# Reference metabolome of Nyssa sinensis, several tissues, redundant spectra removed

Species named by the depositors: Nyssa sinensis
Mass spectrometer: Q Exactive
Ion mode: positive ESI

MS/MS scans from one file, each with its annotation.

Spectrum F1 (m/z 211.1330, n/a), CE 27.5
55.0552 : 410 [C4H7+]
67.0551 : 301 [C5H7+]
79.0550 : 348 [C6H7+]
81.0343 : 999 [C5H5O+]
81.0706 : 381 [C6H9+]
83.0499 : 479 [C5H7O+]
83.0863 : 323 [C6H11+]
91.0549 : 365 [C7H7+]
95.0498 : 352 [C6H7O+]
193.1225 : 314 [C12H17O2+]
Annotation?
Composition C12H19O3+; not identified further. (p = 1.00).
Ranked candidates for C12H18O3 [M+H]+: 2-furan-octanoic acid, O=C(O)CCCCCCCc1ccco1: 0.47; other: 0.53

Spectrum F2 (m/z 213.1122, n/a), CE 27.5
79.0550 : 140 [C6H7+]
107.0496 : 693 [C7H7O+]
107.0860 : 155 [C8H11+]
121.1015 : 153 [C9H13+]
135.0806 : 169 [C9H11O+]
163.0755 : 251 [C10H11O2+]
167.0704 : 999 [C9H11O3+]
177.0910 : 170 [C11H13O2+]
195.1016 : 192 [C11H15O3+]
213.1119 : 242 [C11H17O4+ precursor]
What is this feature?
Composition C11H17O4+; not identified further. Likely class: Phenols. (p = 1.00)

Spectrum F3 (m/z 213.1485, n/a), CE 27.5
55.0551 : 675 [C4H7+]
67.0551 : 380 [C5H7+]
71.0499 : 640 [C4H7O+]
79.0549 : 344 [C6H7+]
81.0705 : 525 [C6H9+]
83.0862 : 444 [C6H11+]
97.0653 : 999 [C6H9O+]
97.1017 : 515 [C7H13+]
195.1380 : 478 [C12H19O2+]
213.1484 : 816 [C12H21O3+ precursor]
Which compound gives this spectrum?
Composition C12H21O3+; not identified further. (p = 1.00)

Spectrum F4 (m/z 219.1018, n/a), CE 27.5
91.0548 : 169 [C7H7+]
129.0702 : 398 [C10H9+]
131.0858 : 357 [C10H11+]
141.0699 : 311 [C11H9+]
158.0730 : 205 [C11H10O+•]
159.0807 : 322 [C11H11O+]
174.0678 : 596 [C11H10O2+•]
189.0912 : 735 [C12H13O2+]
201.0912 : 283 [C13H13O2+]
219.1019 : 999 [C13H15O3+ precursor]
Identity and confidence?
Composition C13H15O3+; not identified further. (p = 1.00)

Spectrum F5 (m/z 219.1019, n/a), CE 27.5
115.0547 : 71 [C9H7+]
145.0650 : 461 [C10H9O+]
159.0808 : 167 [C11H11O+]
173.0600 : 302 [C11H9O2+]
188.0835 : 999 [C12H12O2+•]
189.0549 : 240 [C11H9O3+]
189.0908 : 125 [C12H13O2+]
203.1434 : 91
204.0784 : 408 [C12H12O3+•]
219.1019 : 512 [C13H15O3+ precursor]
Which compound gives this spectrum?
Likely formula C13H14O3 ([M+H]+, ion C13H15O3+). Likely class: Naphthalenes. (p = 0.95)

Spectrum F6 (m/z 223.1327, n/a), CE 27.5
67.0551 : 67 [C5H7+]
79.0549 : 66 [C6H7+]
81.0706 : 104 [C6H9+]
93.0705 : 54 [C7H9+]
95.0497 : 999 [C6H7O+]
95.0861 : 55 [C7H11+]
119.0861 : 51 [C9H11+]
145.1014 : 66 [C11H13+]
163.1119 : 136 [C11H15O+]
223.1315 : 57 [C13H19O3+ precursor]
Best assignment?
Composition C13H19O3+; not identified further. (p = 0.99)

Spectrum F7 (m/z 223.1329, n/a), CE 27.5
55.0551 : 58 [C4H7+]
67.0551 : 56 [C5H7+]
69.0706 : 52 [C5H9+]
79.0549 : 41 [C6H7+]
81.0342 : 100 [C5H5O+]
81.0706 : 47 [C6H9+]
94.0419 : 42 [C6H6O+•]
95.0497 : 201 [C6H7O+]
107.0496 : 47 [C7H7O+]
223.1328 : 999 [C13H19O3+ precursor]
Best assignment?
Composition C13H19O3+; not identified further. (p = 0.99)

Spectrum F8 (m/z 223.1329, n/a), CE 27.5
55.0551 : 40 [C4H7+]
67.0550 : 59 [C5H7+]
79.0550 : 52 [C6H7+]
81.0706 : 85 [C6H9+]
91.0548 : 44 [C7H7+]
93.0704 : 39
95.0497 : 999 [C6H7O+]
95.0860 : 50 [C7H11+]
145.1013 : 53 [C11H13+]
163.1118 : 129 [C11H15O+]
Best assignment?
Composition C13H19O3+; not identified further. (p = 0.99)

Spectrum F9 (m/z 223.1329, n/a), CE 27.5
67.0551 : 47 [C5H7+]
69.0707 : 43 [C5H9+]
79.0550 : 48 [C6H7+]
81.0706 : 100 [C6H9+]
91.0548 : 44 [C7H7+]
95.0497 : 999 [C6H7O+]
95.0862 : 50 [C7H11+]
145.1014 : 56 [C11H13+]
147.0806 : 41 [C10H11O+]
163.1118 : 129 [C11H15O+]
What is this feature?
Composition C13H19O3+; not identified further. (p = 0.99)

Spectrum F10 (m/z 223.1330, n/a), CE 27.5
67.0551 : 55 [C5H7+]
79.0549 : 63 [C6H7+]
81.0706 : 103 [C6H9+]
91.0548 : 53 [C7H7+]
93.0706 : 55 [C7H9+]
95.0498 : 999 [C6H7O+]
95.0862 : 55 [C7H11+]
145.1011 : 46 [C11H13+]
163.1122 : 127 [C11H15O+]
223.1325 : 69 [C13H19O3+ precursor]
Identity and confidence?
Composition C13H19O3+; not identified further. (p = 0.99)

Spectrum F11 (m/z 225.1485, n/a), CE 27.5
81.0707 : 189 [C6H9+]
95.0860 : 189 [C7H11+]
107.0861 : 201 [C8H11+]
109.0652 : 189 [C7H9O+]
119.0860 : 228 [C9H11+]
135.0806 : 331 [C9H11O+]
177.1275 : 280 [C12H17O+]
189.1275 : 342 [C13H17O+]
207.1381 : 999 [C13H19O2+]
225.1498 : 212 [C13H21O3+ precursor]
Annotation?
Likely formula C13H20O3 ([M+H]+, ion C13H21O3+). (p = 0.85)

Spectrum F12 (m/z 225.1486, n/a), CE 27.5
71.0499 : 466 [C4H7O+]
99.0445 : 999 [C5H7O2+]
107.0859 : 394 [C8H11+]
109.0652 : 279 [C7H9O+]
121.1014 : 327 [C9H13+]
123.0807 : 234 [C8H11O+]
123.1172 : 210 [C9H15+]
167.1068 : 227 [C10H15O2+]
183.1381 : 298 [C11H19O2+]
225.1485 : 229 [C13H21O3+ precursor]
What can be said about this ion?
Composition C13H21O3+; not identified further. (p = 1.00)

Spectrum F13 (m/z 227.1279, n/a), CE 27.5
55.0187 : 328 [C3H3O+]
85.0655 : 182 [C5H9O+]
93.0705 : 218 [C7H9+]
95.0497 : 413 [C6H7O+]
95.0861 : 270 [C7H11+]
97.0654 : 215 [C6H9O+]
107.0860 : 385 [C8H11+]
151.0390 : 190
163.1119 : 188 [C11H15O+]
169.0861 : 999 [C9H13O3+]
Which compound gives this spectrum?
Likely formula C12H18O4 ([M+H]+, ion C12H19O4+). (p = 0.89)

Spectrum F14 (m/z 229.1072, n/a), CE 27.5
91.0549 : 47 [C7H7+]
95.0498 : 124 [C6H7O+]
119.0495 : 35
123.0443 : 128 [C7H7O2+]
151.0391 : 326 [C8H7O3+]
167.0705 : 999 [C9H11O3+]
What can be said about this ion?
Likely formula C11H16O5 ([M+H]+, ion C11H17O5+). (p = 0.97).
Ranked candidates for C11H16O5 [M+H]+: 3-(4-hydroxy-3,5-dimethoxyphenyl)propane-1,2-diol, COc1cc(CC(O)CO)cc(OC)c1O: 0.49; other: 0.51

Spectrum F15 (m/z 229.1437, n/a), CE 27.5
55.0552 : 91 [C4H7+]
57.0344 : 190 [C3H5O+]
67.0551 : 999 [C5H7+]
81.0706 : 134 [C6H9+]
83.0862 : 60 [C6H11+]
91.0549 : 68 [C7H7+]
109.1017 : 839 [C8H13+]
155.1068 : 63 [C9H15O2+]
173.1176 : 191 [C9H17O3+]
229.1432 : 205 [C12H21O4+ precursor]
What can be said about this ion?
Likely formula C12H20O4 ([M+H]+, ion C12H21O4+). (p = 0.95)

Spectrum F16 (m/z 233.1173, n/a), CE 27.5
119.0859 : 73 [C9H11+]
135.0807 : 999 [C9H11O+]
156.0936 : 71
159.0806 : 52 [C11H11O+]
159.1172 : 160 [C12H15+]
172.0884 : 151 [C12H12O+•]
173.0964 : 191 [C12H13O+]
187.1120 : 341 [C13H15O+]
215.1071 : 192 [C14H15O2+]
233.1175 : 131 [C14H17O3+ precursor]
Identity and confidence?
Composition C14H17O3+; not identified further. (p = 1.00)

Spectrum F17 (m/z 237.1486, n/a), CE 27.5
69.0707 : 244 [C5H9+]
79.0549 : 212 [C6H7+]
93.0704 : 291 [C7H9+]
107.0860 : 234 [C8H11+]
117.0703 : 205 [C9H9+]
121.0650 : 254 [C8H9O+]
135.0807 : 300 [C9H11O+]
159.1171 : 219 [C12H15+]
219.1380 : 248 [C14H19O2+]
237.1485 : 999 [C14H21O3+ precursor]
Annotation?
Composition C14H21O3+; not identified further. (p = 1.00)

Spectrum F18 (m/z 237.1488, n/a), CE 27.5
55.0552 : 445 [C4H7+]
67.0551 : 372 [C5H7+]
81.0706 : 402 [C6H9+]
83.0499 : 405 [C5H7O+]
83.0862 : 446 [C6H11+]
95.0862 : 464 [C7H11+]
109.0652 : 436 [C7H9O+]
179.1068 : 661 [C11H15O2+]
195.1380 : 441 [C12H19O2+]
237.1478 : 999 [C14H21O3+ precursor]
Best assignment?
Composition C14H21O3+; not identified further. (p = 1.00)

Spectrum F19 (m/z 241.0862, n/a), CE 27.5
152.0623 : 61 [C12H8+•]
167.0859 : 97 [C13H11+]
181.0650 : 92 [C13H9O+]
195.0808 : 152 [C14H11O+]
197.0600 : 123 [C13H9O2+]
198.0677 : 71 [C13H10O2+•]
213.0911 : 147 [C14H13O2+]
223.0758 : 81 [C15H11O2+]
226.0626 : 138 [C14H10O3+•]
241.0862 : 999 [C15H13O3+ precursor]
Best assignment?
Likely formula C15H12O3 ([M+H]+, ion C15H13O3+). (p = 0.80)

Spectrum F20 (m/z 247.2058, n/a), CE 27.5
67.0551 : 373 [C5H7+]
79.0550 : 348 [C6H7+]
81.0706 : 999 [C6H9+]
91.0549 : 154 [C7H7+]
93.0705 : 252 [C7H9+]
95.0860 : 220 [C7H11+]
107.0860 : 190 [C8H11+]
109.0652 : 351 [C7H9O+]
121.1015 : 167 [C9H13+]
247.2058 : 518 [C17H27O+ precursor]
Identity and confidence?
Composition C17H27O+; not identified further. (p = 1.00)

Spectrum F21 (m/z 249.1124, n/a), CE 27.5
128.0624 : 114 [C10H8+•]
129.0701 : 229 [C10H9+]
131.0858 : 190 [C10H11+]
144.0572 : 99 [C10H8O+•]
157.0650 : 110 [C11H9O+]
159.0807 : 284 [C11H11O+]
187.0756 : 180 [C12H11O2+]
189.0911 : 99 [C12H13O2+]
204.0784 : 139 [C12H12O3+•]
249.1125 : 999 [C14H17O4+ precursor]
Annotation?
Composition C14H17O4+; not identified further. (p = 1.00)

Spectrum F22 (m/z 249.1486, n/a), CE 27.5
55.0187 : 102 [C3H3O+]
79.0550 : 180 [C6H7+]
81.0706 : 347 [C6H9+]
91.0548 : 62 [C7H7+]
107.0860 : 148 [C8H11+]
109.0651 : 135 [C7H9O+]
111.0445 : 87 [C6H7O2+]
137.0599 : 999 [C8H9O2+]
185.1326 : 58 [C14H17+]
249.1490 : 57 [C15H21O3+ precursor]
Which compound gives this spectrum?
Likely formula C15H20O3 ([M+H]+, ion C15H21O3+). (p = 0.85)

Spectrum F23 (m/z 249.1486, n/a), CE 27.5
55.0187 : 120 [C3H3O+]
79.0550 : 186 [C6H7+]
81.0706 : 396 [C6H9+]
91.0548 : 65 [C7H7+]
107.0860 : 182 [C8H11+]
109.0652 : 165 [C7H9O+]
111.0445 : 91 [C6H7O2+]
119.0858 : 65 [C9H11+]
137.0599 : 999 [C8H9O2+]
249.1463 : 70 [C15H21O3+ precursor]
Which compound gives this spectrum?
Likely formula C15H20O3 ([M+H]+, ion C15H21O3+). (p = 0.85)

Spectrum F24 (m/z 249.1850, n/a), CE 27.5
55.0551 : 129 [C4H7+]
95.0861 : 155 [C7H11+]
105.0703 : 140 [C8H9+]
107.0860 : 135 [C8H11+]
109.1018 : 108 [C8H13+]
119.0859 : 233 [C9H11+]
133.1013 : 264 [C10H13+]
147.1170 : 208 [C11H15+]
203.1797 : 999 [C15H23+]
249.1855 : 173 [C16H25O2+ precursor]
What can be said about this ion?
Likely formula C16H24O2 ([M+H]+, ion C16H25O2+). (p = 0.91)

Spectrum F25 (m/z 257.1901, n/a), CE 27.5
67.0551 : 177 [C5H7+]
91.0549 : 210 [C7H7+]
105.0703 : 193 [C8H9+]
117.0702 : 240 [C9H9+]
131.0857 : 474 [C10H11+]
145.1013 : 536 [C11H13+]
157.1014 : 205 [C12H13+]
159.1170 : 236 [C12H15+]
239.1797 : 224 [C18H23+]
257.1902 : 999 [C18H25O+ precursor]
Annotation?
Composition C18H25O+; not identified further. (p = 1.00)

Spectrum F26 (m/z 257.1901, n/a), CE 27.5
91.0549 : 200 [C7H7+]
117.0702 : 265 [C9H9+]
131.0857 : 431 [C10H11+]
145.1013 : 555 [C11H13+]
157.1014 : 283 [C12H13+]
159.1170 : 336 [C12H15+]
171.1169 : 203 [C13H15+]
173.1327 : 210 [C13H17+]
239.1795 : 283 [C18H23+]
257.1902 : 999 [C18H25O+ precursor]
What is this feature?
Composition C18H25O+; not identified further. (p = 1.00)

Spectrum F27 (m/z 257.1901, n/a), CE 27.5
105.0703 : 262 [C8H9+]
119.0859 : 217 [C9H11+]
121.1015 : 630 [C9H13+]
143.0855 : 181 [C11H11+]
145.1014 : 174 [C11H13+]
157.1014 : 240 [C12H13+]
159.1170 : 269 [C12H15+]
173.1326 : 272 [C13H17+]
199.1485 : 339 [C15H19+]
257.1902 : 999 [C18H25O+ precursor]
Annotation?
Composition C18H25O+; not identified further. Likely class: Prenol lipids. (p = 1.00)

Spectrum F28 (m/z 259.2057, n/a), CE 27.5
69.0707 : 362 [C5H9+]
105.0703 : 304 [C8H9+]
119.0858 : 499 [C9H11+]
133.1014 : 358 [C10H13+]
145.1011 : 310 [C11H13+]
159.1171 : 297 [C12H15+]
161.1326 : 335 [C12H17+]
175.1483 : 824 [C13H19+]
201.1642 : 258 [C15H21+]
259.2058 : 999 [C18H27O+ precursor]
Best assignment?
Composition C18H27O+; not identified further. Likely class: Prenol lipids. (p = 1.00)

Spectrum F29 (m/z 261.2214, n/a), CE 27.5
67.0551 : 414 [C5H7+]
79.0550 : 595 [C6H7+]
81.0706 : 490 [C6H9+]
91.0548 : 315 [C7H7+]
93.0705 : 772 [C7H9+]
95.0861 : 355 [C7H11+]
107.0860 : 512 [C8H11+]
121.1015 : 425 [C9H13+]
135.1169 : 396 [C10H15+]
261.2214 : 999 [C18H29O+ precursor]
Annotation?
Composition C18H29O+; not identified further. (p = 1.00)

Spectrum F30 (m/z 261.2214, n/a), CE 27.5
67.0551 : 387 [C5H7+]
79.0549 : 507 [C6H7+]
81.0706 : 428 [C6H9+]
93.0704 : 658 [C7H9+]
95.0861 : 318 [C7H11+]
107.0859 : 404 [C8H11+]
121.1014 : 403 [C9H13+]
135.1169 : 323 [C10H15+]
243.2109 : 296 [C18H27+]
261.2213 : 999 [C18H29O+ precursor]
Best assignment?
Composition C18H29O+; not identified further. (p = 1.00)
